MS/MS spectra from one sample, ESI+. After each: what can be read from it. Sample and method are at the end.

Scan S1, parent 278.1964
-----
69.0703;22 <C5H9+>
83.0857;34 <C6H11+>
111.0807;22 <C7H11O+>
139.0759;9 <C8H11O2+>
157.0861;54
175.0969;91 <C8H15O4+>
213.9232;22
243.1593;100 <C13H23O4+ loss of H2O + NH3>
244.1628;14
255.8810;21
-----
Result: Ion C13H28NO5+, likely [M+NH4]+ of C13H24O5; structure open. Likely class: Hydroxy acids and derivatives. (p = 0.97). RT = 216 s.
Ranked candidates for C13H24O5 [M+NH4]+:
CC(C)(CO)COC(=O)CCCCCCC(=O)O (in silico): 0.17
8-(5-hydroxypentoxy)-8-oxooctanoic acid, O=C(O)CCCCCCC(=O)OCCCCCO: 0.08
something else: 0.75

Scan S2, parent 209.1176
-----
117.9600;3
121.0287;16 <C7H5O2+ loss of C5H12O>
121.1015;3
123.0808;3
133.1018;3
149.0599;100 <C9H9O2+ loss of C3H8O>
150.0633;11
151.1122;3
167.0705;12 <C9H11O3+ loss of C3H6>
191.1074;2
-----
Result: Composition C12H17O3+; not identified further. (p = 0.99). RT = 216 s

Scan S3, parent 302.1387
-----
85.0285;8 <C4H5O2+>
135.0444;8 <C8H7O2+>
143.0494;4
171.0443;5 <C11H7O2+>
173.0602;3
201.0552;100 <C12H9O3+>
202.0585;14
208.8834;8
226.8938;4
302.1388;49 <C17H20NO4+ (precursor)>
-----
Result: Composition C17H20NO4+; not identified further. Likely class: Benzodioxoles. (p = 1.00). RT = 218 s

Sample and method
Species: Homo sapiens
Instrument: Q Exactive
Study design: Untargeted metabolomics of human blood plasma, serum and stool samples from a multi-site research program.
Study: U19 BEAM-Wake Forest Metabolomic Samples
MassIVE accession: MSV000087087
